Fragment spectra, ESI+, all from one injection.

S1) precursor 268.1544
mz[99.0446] = 39 C5H7O2+
mz[127.0392] = 44 C6H7O3+
mz[141.0548] = 191 C7H9O3+
mz[169.0497] = 77 C8H9O4+
mz[183.0654] = 35 C9H11O4+
mz[201.0760] = 65
mz[250.0709] = 34
mz[250.1063] = 58
mz[250.1445] = 43 C14H20NO3+
mz[268.1551] = 1000 precursor
-> Composition C14H22NO4+; not identified further. Eluted at 125 s.

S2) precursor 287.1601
mz[82.0657] = 146 C5H8N+
mz[83.0498] = 285 C5H7O+
mz[84.0449] = 255 C4H6NO+
mz[110.0605] = 268 C6H8NO+
mz[111.0445] = 578 C6H7O2+
mz[118.0865] = 304 C5H12NO2+
mz[126.0553] = 311 C6H8NO2+
mz[128.0709] = 523 C6H10NO2+
mz[152.0708] = 212 C8H10NO2+
mz[170.0813] = 1000 C8H12NO3+
-> Composition C13H23N2O5+; not identified further. Eluted at 129 s.

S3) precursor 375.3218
mz[112.1123] = 12 C7H14N+
mz[128.0707] = 15 C6H10NO2+
mz[170.1541] = 53 C10H20NO+
mz[281.2590] = 15 C17H33N2O+
mz[294.1035] = 20
mz[322.0978] = 15
mz[339.3008] = 61 C20H39N2O2+
mz[340.1086] = 21
mz[357.3114] = 274 C20H41N2O3+
mz[375.3220] = 1000 precursor
-> Ion formula probably C20H43N2O4+. Eluted at 131 s.

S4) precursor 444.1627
mz[136.0759] = 183 C8H10NO+
mz[152.0568] = 795
mz[165.0547] = 188 C9H9O3+
mz[202.0863] = 499 C12H12NO2+
mz[218.0670] = 193
mz[246.0623] = 159 C10H8N5O3+
mz[263.0889] = 1000 C10H11N6O3+
mz[363.1076] = 135 C17H13N7O3+•
mz[409.1109] = 154
mz[426.1518] = 251
-> C19H22N7O6+; most likely C19H21N7O6 as [M+H]+. No structure assigned. Likely class: Carboxylic acids and derivatives. Eluted at 147 s.

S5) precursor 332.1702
mz[80.0502] = 354 C5H6N+
mz[83.0498] = 132 C5H7O+
mz[97.0653] = 260 C6H9O+
mz[98.0606] = 1000 C5H8NO+
mz[101.0602] = 139 C5H9O2+
mz[111.0445] = 188 C6H7O2+
mz[143.0704] = 308 C7H11O3+
mz[158.0814] = 233 C7H12NO3+
mz[175.0969] = 238 C8H15O4+
mz[297.0975] = 168
-> Composition C15H26NO7+; not identified further. Eluted at 164 s.

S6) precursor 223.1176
mz[87.0446] = 94 C4H7O2+
mz[89.0603] = 58 C4H9O2+
mz[95.0497] = 68 C6H7O+
mz[113.0602] = 35
mz[117.0549] = 1000 C5H9O3+
mz[127.0756] = 86 C7H11O2+
mz[141.0547] = 70 C7H9O3+
mz[155.0704] = 132 C8H11O3+
mz[191.1180] = 36
mz[205.1341] = 58
-> C9H19O6+; most likely C9H18O6 as [M+H]+. No structure assigned. Eluted at 169 s.

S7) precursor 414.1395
mz[99.0446] = 273 C5H7O2+
mz[111.0445] = 211 C6H7O2+
mz[127.0394] = 250 C6H7O3+
mz[155.0340] = 392 C7H7O4+
mz[169.0497] = 1000 C8H9O4+
mz[187.0605] = 210 C8H11O5+
mz[361.1292] = 176
mz[379.1025] = 257 C18H19O9+
mz[379.1407] = 225
mz[397.1153] = 169 C18H21O10+
-> C18H24NO10+; most likely C18H20O10 as [M+NH4]+. No structure assigned. Eluted at 182 s.

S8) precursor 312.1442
mz[127.0392] = 555 C6H7O3+
mz[139.0391] = 703 C7H7O3+
mz[153.0547] = 501 C8H9O3+
mz[171.0653] = 528 C8H11O4+
mz[181.0496] = 417 C9H9O4+
mz[195.0653] = 318 C10H11O4+
mz[213.0757] = 1000 C10H13O5+
mz[231.0861] = 642 C10H15O6+
mz[245.1021] = 530 C11H17O6+
mz[312.1454] = 509 precursor
-> C15H22NO6+; most likely C15H21NO6 as [M+H]+. No structure assigned. Likely class: Carboxylic acids and derivatives. Eluted at 187 s.

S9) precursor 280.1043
mz[113.0237] = 130 C5H5O3+
mz[136.0619] = 359 C5H6N5+
mz[160.0621] = 43 C7H6N5+
mz[188.0568] = 1000 C8H6N5O+
mz[206.0671] = 145 C8H8N5O2+
mz[220.0826] = 405
mz[248.0748] = 109
mz[262.1068] = 40
mz[262.1435] = 32
mz[280.1035] = 818 precursor
-> C11H14N5O4+; most likely C11H13N5O4 as [M+H]+. No structure assigned. Eluted at 195 s.
Candidates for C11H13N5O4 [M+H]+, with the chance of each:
COC(=O)CC(Nc1ncnc2nc[nH]c12)C(=O)OC (in silico): 17%
something else: 83%

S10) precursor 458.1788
mz[136.0758] = 416 C8H10NO+
mz[137.0598] = 322 C8H9O2+
mz[152.0568] = 874
mz[179.0704] = 548 C10H11O3+
mz[196.0970] = 477 C10H14NO3+
mz[202.0864] = 689 C12H12NO2+
mz[218.0673] = 287
mz[261.1236] = 225 C14H17N2O3+
mz[263.0888] = 1000 C10H11N6O3+
mz[440.1678] = 402
-> C20H24N7O6+; most likely C20H23N7O6 as [M+H]+. No structure assigned. Likely class: Carboxylic acids and derivatives. Eluted at 199 s.

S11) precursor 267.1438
mz[89.0603] = 196 C4H9O2+
mz[117.0549] = 1000 C5H9O3+
mz[133.0861] = 116 C6H13O3+
mz[154.1228] = 60
mz[155.1264] = 67
mz[222.1127] = 57
mz[235.1081] = 84
mz[249.1258] = 82
mz[249.1600] = 67
mz[250.1069] = 66
-> C11H23O7+; most likely C11H22O7 as [M+H]+. No structure assigned. Likely class: Carboxylic acids and derivatives. Eluted at 201 s.
Candidates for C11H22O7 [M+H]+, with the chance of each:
COC(=O)COCCOCCOCCOCCO: 22%
something else: 78%

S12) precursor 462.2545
mz[75.0447] = 1000 C3H7O2+
mz[89.0603] = 657 C4H9O2+
mz[117.0549] = 738 C5H9O3+
mz[129.0548] = 520 C6H9O3+
mz[131.0704] = 594 C6H11O3+
mz[135.0652] = 303 C5H11O4+
mz[159.0653] = 714 C7H11O4+
mz[163.0965] = 290 C7H15O4+
mz[237.1334] = 255 C10H21O6+
mz[445.2281] = 460
-> C18H40NO12+; most likely C18H36O12 as [M+NH4]+. No structure assigned. Eluted at 207 s.

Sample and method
Source given for the study: environmental samples
MS platform: Q Exactive
Study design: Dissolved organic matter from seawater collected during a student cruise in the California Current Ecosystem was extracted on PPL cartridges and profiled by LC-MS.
Material: seawater dissolved organic matter
Setting: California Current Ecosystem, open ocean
Extract: solid-phase extraction, PPL cartridge
Data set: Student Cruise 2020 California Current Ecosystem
Keywords: DOM, Ocean, CCE
MassIVE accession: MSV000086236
